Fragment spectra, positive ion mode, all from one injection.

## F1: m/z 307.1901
(109.065 10) "C7H9O+",(123.081 15) "C8H11O+",(145.101 8) "C11H13+",(151.075 100) "C9H11O2+",(189.127 28) "C13H17O+",(207.138 43) "C13H19O2+",(231.138 9) "C15H19O2+ (C3H8O2 lost)",(249.148 9) "C15H21O3+ (C3H6O lost)",(289.179 15) "C18H25O3+ (H2O lost)",(307.189 51) "precursor"
Result: Ion formula C18H27O4+; adduct and structure open. Confidence 1.00. RT = 7.2 min

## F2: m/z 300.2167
(81.071 12) "C6H9+",(95.086 15) "C7H11+",(104.071 13) "C4H10NO2+",(166.159 48) "C11H20N+",(205.122 13) "C13H17O2+ (C3H13NO2 lost)",(226.180 43) "C13H24NO2+ (C3H6O2 lost)",(240.196 100) "C14H26NO2+ (C2H4O2 lost)",(265.143 25),(283.153 18),(300.216 89) "precursor"
Result: Ion formula C16H30NO4+; adduct and structure open. Confidence 0.95. RT = 7.1 min

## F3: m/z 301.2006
(83.050 12) "C5H7O+",(101.060 31) "C5H9O2+",(111.044 55) "C6H7O2+",(129.055 48) "C6H9O3+",(147.065 29) "C6H11O4+",(179.107 6),(197.117 7) "C11H17O3+",(215.128 11) "C11H19O4+ (C5H10O lost)",(286.047 22),(301.201 100) "precursor"
Result: Ion formula C16H29O5+; adduct and structure open. Confidence 0.97. RT = 7.4 min

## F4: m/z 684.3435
(83.050 7) "C5H7O+",(111.044 20) "C6H7O2+",(129.055 7) "C6H9O3+",(155.070 100) "C8H11O3+",(173.081 63) "C8H13O4+",(217.107 67) "C10H17O5+",(261.133 14) "C12H21O6+",(389.180 13) "C18H29O9+",(433.206 48) "C20H33O10+",(649.307 11) "C30H49O15+ (H2O + NH3 lost)"
Result: Ion C30H54NO16+, likely [M+NH4]+ of C30H50O16; structure open. Likely class: Carboxylic acids and derivatives. Confidence 0.95. RT = 7.5 min

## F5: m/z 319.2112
(83.050 14) "C5H7O+",(101.060 54) "C5H9O2+",(111.044 74) "C6H7O2+",(129.055 79) "C6H9O3+",(147.065 60) "C6H11O4+",(179.106 6),(197.117 11),(215.128 100) "C11H19O4+",(301.201 85) "C16H29O5+ (H2O lost)"
Result: Ion C16H31O6+, likely [M+H]+ of C16H30O6; structure open. Likely class: Fatty Acyls. Confidence 1.00. RT = 7.4 min.
Candidates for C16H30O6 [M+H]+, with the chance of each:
bis(3-hydroxy-2,2-dimethylpropyl) hexanedioate, CC(C)(CO)COC(=O)CCCCC(=O)OCC(C)(C)CO 21%
bis(5-hydroxypentyl) hexanedioate, O=C(CCCCC(=O)OCCCCCO)OCCCCCO 5%
none of these 74%

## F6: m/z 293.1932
(83.086 3) "C6H11+",(111.117 60) "C8H15+",(123.081 4) "C8H11O+",(139.021 57) "C7H7OS+",(167.052 7) "C9H11OS+",(181.068 19) "C10H13OS+",(195.084 44) "C11H15OS+ (C7H14 lost)",(223.115 10) "C13H19OS+ (C5H10 lost)",(275.165 3),(293.195 100) "precursor"
Result: Ion formula C18H29OS+; adduct and structure open. Confidence 0.99. RT = 7.5 min

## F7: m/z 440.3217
(97.065 27) "C6H9O+",(115.076 100) "C6H11O2+",(117.091 87) "C6H13O2+",(173.117 10) "C9H17O3+",(175.133 33) "C9H19O3+",(231.158 7),(233.175 10) "C12H25O4+",(341.175 6),(359.185 7),(405.189 10)
Result: Ion C21H46NO8+, likely [M+NH4]+ of C21H42O8; structure open. Confidence 0.95. RT = 7.2 min

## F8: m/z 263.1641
(119.086 9) "C9H11+",(133.101 7) "C10H13+",(147.080 11) "C10H11O+",(159.117 8) "C12H15+",(161.096 11) "C11H13O+",(189.091 8) "C12H13O2+ (C4H10O lost)",(203.143 10) "C14H19O+ (C2H4O2 lost)",(207.102 8) "C12H15O3+ (C4H8 lost)",(245.154 14) "C16H21O2+ (H2O lost)",(263.164 100) "precursor"
Result: Ion formula C16H23O3+; adduct and structure open. Confidence 1.00. RT = 7.6 min

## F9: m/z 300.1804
(95.086 100) "C7H11+",(97.065 64) "C6H9O+",(99.044 88) "C5H7O2+",(111.044 39) "C6H7O2+",(123.081 80) "C8H11O+",(125.060 41) "C7H9O2+",(137.096 62) "C9H13O+",(147.081 38) "C10H11O+",(165.091 53) "C10H13O2+",(283.154 42) "C15H23O5+ (NH3 lost)"
Result: Ion formula C15H26NO5+; adduct and structure open. Confidence 0.97. RT = 7.2 min

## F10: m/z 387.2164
(157.101 3),(159.080 28) "C11H11O+",(185.096 100) "C13H13O+",(197.096 5) "C14H13O+",(211.112 3),(252.151 10),(267.174 17) "C19H23O+",(387.217 7) "precursor"
Result: Ion formula C23H31O5+; adduct and structure open. Confidence 0.99. RT = 7.3 min

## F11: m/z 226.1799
(81.070 27) "C6H9+",(83.086 21) "C6H11+",(95.086 25) "C7H11+",(107.086 20) "C8H11+",(121.101 18) "C9H13+",(150.063 15),(163.148 36) "C12H19+ (CH5NO2 lost)",(180.175 81) "C12H22N+ (CH2O2 lost)",(208.169 16) "C13H22NO+ (H2O lost)",(226.180 100) "precursor"
Result: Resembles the [M+H-H2O]+ spectrum of Brassylic acid (O=C(O)CCCCCCCCCCCC(=O)O, m/z 227.1642); the precursor differs by +HN -O. That gives C13H24NO2+. The scaffold is a hypothesis. RT = 7.4 min

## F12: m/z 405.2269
(157.101 3),(185.096 10) "C13H13O+",(203.107 100) "C13H15O2+",(267.174 4),(285.185 4) "C19H25O2+",(387.217 23) "C23H31O5+ (H2O lost)",(405.227 4) "precursor"
Result: Ion formula C23H33O6+; adduct and structure open. Confidence 1.00. RT = 7.2 min

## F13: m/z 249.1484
(93.070 32) "C7H9+",(107.086 18) "C8H11+",(119.086 15) "C9H11+",(121.065 100) "C8H9O+",(137.060 68) "C8H9O2+",(185.133 17) "C14H17+ (CH2O2 + H2O lost)",(203.143 26) "C14H19O+ (CH2O2 lost)",(231.101 17),(231.138 29) "C15H19O2+ (H2O lost)",(249.147 46) "precursor"
Result: Ion formula C15H21O3+; adduct and structure open. Likely class: Prenol lipids. Confidence 1.00. RT = 7.4 min

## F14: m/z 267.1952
(133.101 10) "C10H13+",(147.117 10) "C11H15+",(157.101 12),(171.117 13) "C13H15+ (C3H12O3 lost)",(173.133 9) "C13H17+ (C3H10O3 lost)",(175.112 14),(213.164 81) "C16H21+ (3 H2O lost)",(231.174 30) "C16H23O+ (2 H2O lost)",(249.185 62) "C16H25O2+ (H2O lost)",(267.195 100) "precursor"
Result: Ion C16H27O3+, likely [M+H]+ of C16H26O3; structure open. Confidence 0.95. RT = 7.3 min

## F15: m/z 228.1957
(81.070 43) "C6H9+",(83.086 50) "C6H11+",(95.086 100) "C7H11+",(109.102 75) "C8H13+",(111.081 14) "C7H11O+",(123.117 15) "C9H15+",(135.117 22) "C10H15+ (C3H11NO2 lost)",(165.164 27) "C12H21+ (CH5NO2 lost)",(175.148 40) "C13H19+ (2 H2O + NH3 lost)",(228.196 22) "precursor"
Result: Ion formula C13H26NO2+; adduct and structure open. Likely class: Fatty Acyls. Confidence 1.00. RT = 7.7 min

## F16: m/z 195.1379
(91.055 38) "C7H7+",(93.070 42) "C7H9+",(95.050 61) "C6H7O+",(107.086 37) "C8H11+ (C4H8O2 lost)",(119.086 100) "C9H11+ (C3H8O2 lost)",(135.117 64) "C10H15+ (C2H4O2 lost)",(137.096 51) "C9H13O+ (C3H6O lost)",(159.117 39) "C12H15+ (2 H2O lost)",(177.127 55) "C12H17O+ (H2O lost)",(195.138 70) "precursor"
Result: Ion formula C12H19O2+; adduct and structure open. Confidence 1.00. RT = 7.1 min

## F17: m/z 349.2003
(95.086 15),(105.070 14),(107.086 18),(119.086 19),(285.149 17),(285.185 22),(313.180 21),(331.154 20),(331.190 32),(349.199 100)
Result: Unknown. RT = 7.2 min

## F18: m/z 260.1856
(85.065 49) "C5H9O+",(93.070 23) "C7H9+",(107.086 68) "C8H11+",(109.065 44) "C7H9O+",(109.102 100) "C8H13+",(111.081 39) "C7H11O+",(113.060 22) "C6H9O2+",(125.096 32) "C8H13O+",(135.081 23) "C9H11O+",(243.159 28) "C13H23O4+ (NH3 lost)"
Result: Ion formula C13H26NO4+; adduct and structure open. Confidence 1.00. RT = 7.6 min

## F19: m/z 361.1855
(83.050 4) "C5H7O+",(101.060 13) "C5H9O2+",(111.044 20) "C6H7O2+",(129.055 19) "C6H9O3+",(147.065 12) "C6H11O4+",(215.128 100) "C11H19O4+"
Result: Ion formula C17H29O8+; adduct and structure open. Likely class: Carboxylic acids and derivatives. Confidence 0.98. RT = 7.3 min

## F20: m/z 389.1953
(81.071 7) "C6H9+",(187.075 100) "C12H11O2+",(199.075 6) "C13H11O2+",(227.143 3),(269.154 16) "C18H21O2+",(371.184 5),(389.195 27) "precursor"
Result: Ion formula C22H29O6+; adduct and structure open. Confidence 1.00. RT = 7.5 min

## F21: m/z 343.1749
(83.050 8) "C5H7O+",(101.060 22) "C5H9O2+",(111.044 33) "C6H7O2+",(129.055 28) "C6H9O3+",(147.065 14) "C6H11O4+",(215.128 100) "C11H19O4+"
Result: Ion formula C17H27O7+; adduct and structure open. Confidence 0.96. RT = 7.3 min

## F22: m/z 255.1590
(95.086 24) "C7H11+",(97.065 57) "C6H9O+",(99.044 100) "C5H7O2+",(101.060 8) "C5H9O2+",(109.101 10) "C8H13+",(111.044 6) "C6H7O2+",(115.076 8) "C6H11O2+",(123.081 15) "C8H11O+",(137.096 18) "C9H13O+",(157.086 5) "C8H13O3+ (C6H10O lost)"
Result: Ion formula C14H23O4+; adduct and structure open. Confidence 0.99. RT = 7.6 min

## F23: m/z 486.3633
(87.045 11) "C4H7O2+",(101.060 19) "C5H9O2+",(103.076 99) "C5H11O2+",(115.076 19) "C6H11O2+",(117.091 100) "C6H13O2+",(121.065 11) "C8H9O+",(161.117 30) "C8H17O3+",(175.133 33) "C9H19O3+",(233.175 14) "C12H25O4+",(433.226 12)
Result: Ion C23H52NO9+, likely [M+NH4]+ of C23H48O9; structure open. Confidence 0.95. RT = 7.2 min.
Candidates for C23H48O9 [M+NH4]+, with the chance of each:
CC(O)COC(C)COC(C)COC(C)COC(C)COC(C)COC(C)COCCO (in silico) 6%
CC(CO)OCC(C)OCC(C)OCC(C)OCC(C)OCC(C)OCC(C)OCCO (in silico) 5%
none of these 89%

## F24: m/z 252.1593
(121.065 3),(149.060 100) "C9H9O2+",(179.070 23) "C10H11O3+ (C4H11N lost)",(220.133 85) "C13H18NO2+ (CH4O lost)",(252.158 41) "precursor"
Result: Ion C14H22NO3+, likely [M+H]+ of C14H21NO3; structure open. Likely class: Benzene and substituted derivatives. Confidence 1.00. RT = 7.2 min.
Candidates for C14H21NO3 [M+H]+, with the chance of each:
CCN(CC)C(=O)c1cccc(C(OC)OC)c1 (in silico) 14%
N,N-diethyl-4-methoxy-3-(methoxymethyl)benzamide, CCN(CC)C(=O)c1ccc(OC)c(COC)c1 4%
none of these 82%

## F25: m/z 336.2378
(83.050 11) "C5H7O+",(101.060 60) "C5H9O2+",(111.044 50) "C6H7O2+",(129.055 52) "C6H9O3+",(147.065 38) "C6H11O4+",(215.128 90),(259.144 17),(301.144 14),(301.202 100) "C16H29O5+ (H2O + NH3 lost)",(319.154 14)
Result: Ion C16H34NO6+, likely [M+NH4]+ of C16H30O6; structure open. Likely class: Fatty Acyls. Confidence 0.97. RT = 7.5 min.
Candidates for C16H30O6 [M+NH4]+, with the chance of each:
bis(5-hydroxypentyl) hexanedioate, O=C(CCCCC(=O)OCCCCCO)OCCCCCO 9%
bis(3-hydroxy-2,2-dimethylpropyl) hexanedioate, CC(C)(CO)COC(=O)CCCCC(=O)OCC(C)(C)CO 7%
bis(4-hydroxy-2-methylbutan-2-yl) hexanedioate, CC(C)(CCO)OC(=O)CCCCC(=O)OC(C)(C)CCO 3%
none of these 81%

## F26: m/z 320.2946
(91.055 37) "C7H7+",(95.086 1),(129.091 1),(228.232 22) "C14H30NO+ (C7H8 lost)",(303.158 1),(320.295 100) "precursor"
Result: Ion formula C21H38NO+; adduct and structure open. Likely class: Benzene and substituted derivatives. Confidence 1.00. RT = 7.6 min.
Candidates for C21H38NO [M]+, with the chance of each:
benzyl-(2-hydroxydodecyl)-dimethylazanium, CCCCCCCCCCC(O)C[N+](C)(C)Cc1ccccc1 18%
benzyl-(12-hydroxydodecyl)-dimethylazanium, C[N+](C)(CCCCCCCCCCCCO)Cc1ccccc1 12%
benzyl-(11-hydroxydodecyl)-dimethylazanium, CC(O)CCCCCCCCCC[N+](C)(C)Cc1ccccc1 5%
none of these 65%

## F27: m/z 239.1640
(95.086 7) "C7H11+",(101.060 9) "C5H9O2+",(107.086 7) "C8H11+",(121.101 25) "C9H13+",(123.081 100) "C8H11O+",(161.132 11) "C12H17+ (C2H6O3 lost)",(163.112 10) "C11H15O+ (C3H8O2 lost)",(207.138 9) "C13H19O2+ (CH4O lost)",(221.153 10) "C14H21O2+ (H2O lost)",(239.164 13) "precursor"
Result: Ion formula C14H23O3+; adduct and structure open. Confidence 0.97. RT = 7.2 min

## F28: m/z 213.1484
(93.070 39) "C7H9+",(107.086 35) "C8H11+",(111.081 34) "C7H11O+",(119.086 100) "C9H11+ (C3H10O3 lost)",(135.117 68) "C10H15+ (C2H6O3 lost)",(137.096 34) "C9H13O+ (C3H8O2 lost)",(149.132 37) "C11H17+ (CH2O2 + H2O lost)",(159.117 49) "C12H15+ (3 H2O lost)",(177.127 97) "C12H17O+ (2 H2O lost)",(195.138 87) "C12H19O2+ (H2O lost)"
Result: Ion formula C12H21O3+; adduct and structure open. Confidence 1.00. RT = 7.1 min

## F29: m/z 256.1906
(98.097 7) "C6H12N+",(100.113 65) "C6H14N+",(105.034 11) "C7H5O+",(111.081 7) "C7H11O+",(126.092 5) "C7H12NO+",(139.075 15) "C8H11O2+",(163.075 21),(210.185 14) "C13H24NO+ (CH2O2 lost)",(221.153 4) "C14H21O2+ (H2O + NH3 lost)",(238.180 100) "C14H24NO2+ (H2O lost)"
Result: Ion C14H26NO3+, likely [M+H]+ of C14H25NO3; structure open. Confidence 0.93. RT = 7.3 min

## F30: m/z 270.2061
(83.086 9) "C6H11+",(100.112 15) "C6H14N+",(107.086 8) "C8H11+",(124.112 16) "C8H14N+",(152.107 42) "C9H14NO+",(170.118 100) "C9H16NO2+",(235.169 5) "C15H23O2+ (H2O + NH3 lost)",(252.196 47) "C15H26NO2+ (H2O lost)",(253.144 10),(270.205 6) "precursor"
Result: Ion C15H28NO3+, likely [M+H]+ of C15H27NO3; structure open. Confidence 0.96. RT = 7.5 min

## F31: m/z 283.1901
(95.086 14) "C7H11+",(107.086 15) "C8H11+",(109.102 13) "C8H13+",(123.081 60) "C8H11O+",(145.101 20) "C11H13+",(159.117 15),(205.159 39) "C14H21O+ (C2H6O3 lost)",(219.174 45) "C15H23O+ (CH2O2 + H2O lost)",(247.169 51) "C16H23O2+ (2 H2O lost)",(265.180 100) "C16H25O3+ (H2O lost)"
Result: Ion C16H27O4+, likely [M+H]+ of C16H26O4; structure open. Confidence 0.96. RT = 7.6 min

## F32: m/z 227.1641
(81.070 22) "C6H9+",(93.070 28) "C7H9+",(95.086 81) "C7H11+",(107.086 28) "C8H11+",(147.117 23) "C11H15+ (C2H8O3 lost)",(149.133 100) "C11H17+ (C2H6O3 lost)",(163.148 37) "C12H19+ (CH2O2 + H2O lost)",(173.133 28) "C13H17+ (3 H2O lost)",(191.143 67) "C13H19O+ (2 H2O lost)",(209.153 60) "C13H21O2+ (H2O lost)"
Result: Ion formula C13H23O3+; adduct and structure open. Confidence 1.00. RT = 7.5 min

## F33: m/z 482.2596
(111.044 47) "C6H7O2+",(129.055 23) "C6H9O3+",(143.070 30) "C7H11O3+",(155.070 78) "C8H11O3+",(161.081 32) "C7H13O4+",(173.081 44) "C8H13O4+",(187.097 85) "C9H15O4+",(217.107 100) "C10H17O5+",(249.133 27) "C11H21O6+",(261.133 24) "C12H21O6+"
Result: Ion C21H40NO11+, likely [M+NH4]+ of C21H36O11; structure open. Confidence 0.94. RT = 7.2 min

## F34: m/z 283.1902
(81.071 56) "C6H9+",(93.070 80) "C7H9+",(95.086 56) "C7H11+",(107.086 65) "C8H11+",(125.096 47) "C8H13O+",(131.086 54) "C10H11+",(173.133 96) "C13H17+",(191.143 56) "C13H19O+ (C3H8O3 lost)",(247.169 83) "C16H23O2+ (2 H2O lost)",(265.180 100) "C16H25O3+ (H2O lost)"
Result: Ion formula C16H27O4+; adduct and structure open. Confidence 1.00. RT = 7.1 min

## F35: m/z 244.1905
(81.070 11) "C6H9+",(83.086 8) "C6H11+",(95.086 9) "C7H11+",(107.086 8) "C8H11+",(121.101 7) "C9H13+",(163.148 18) "C12H19+ (CH7NO3 lost)",(180.174 35) "C12H22N+ (CH2O2 + H2O lost)",(181.158 6) "C12H21O+ (CH5NO2 lost)",(208.169 16) "C13H22NO+ (2 H2O lost)",(226.180 100) "C13H24NO2+ (H2O lost)"
Result: Ion C13H26NO3+, likely [M+H]+ of C13H25NO3; structure open. Likely class: Fatty Acyls. Confidence 0.99. RT = 7.4 min.
Candidates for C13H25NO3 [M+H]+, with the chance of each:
13-amino-13-oxotridecanoic acid, NC(=O)CCCCCCCCCCCC(=O)O (in silico) 21%
none of these 79%

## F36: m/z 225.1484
(107.086 71) "C8H11+",(109.102 100) "C8H13+",(121.101 65) "C9H13+",(149.096 64) "C10H13O+ (C3H8O2 lost)",(149.133 87) "C11H17+ (C2H4O3 lost)",(161.132 47) "C12H17+ (CH2O2 + H2O lost)",(165.091 46) "C10H13O2+ (C3H8O lost)",(167.107 71) "C10H15O2+ (C3H6O lost)",(189.128 46) "C13H17O+ (2 H2O lost)",(207.138 89) "C13H19O2+ (H2O lost)"
Result: Ion C13H21O3+, likely [M+H]+ of C13H20O3; structure open. Confidence 0.88. RT = 7.1 min

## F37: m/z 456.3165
(103.076 13) "C5H11O2+",(115.076 7) "C6H11O2+",(117.091 27) "C6H13O2+",(131.070 100) "C6H11O3+",(175.133 9) "C9H19O3+",(189.112 3)
Result: Ion C21H46NO9+, likely [M+NH4]+ of C21H42O9; structure open. Likely class: Organooxygen compounds. Confidence 0.96. RT = 7.1 min.
Candidates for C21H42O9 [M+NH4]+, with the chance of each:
CC(O)COC(C)COC(C)COC(C)COC(C)COC(C)COC(C)C(=O)O (in silico) 19%
CC(O)COC(C)COC(C)COC(C)COC(C)COC(C)COCCC(=O)O 8%
none of these 73%

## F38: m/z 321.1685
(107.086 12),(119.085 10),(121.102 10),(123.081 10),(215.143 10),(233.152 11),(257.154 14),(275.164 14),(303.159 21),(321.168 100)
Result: Unassigned. RT = 7.2 min

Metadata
Source given for the study: environmental samples
Mass spectrometer: Q Exactive
Extract: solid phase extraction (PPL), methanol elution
Setting: nearshore
Method: C18 reverse phase, Q Exactive
Depth (m): 10
Material: seawater dissolved organic matter
Data set: DOM samples from Aruba 2019
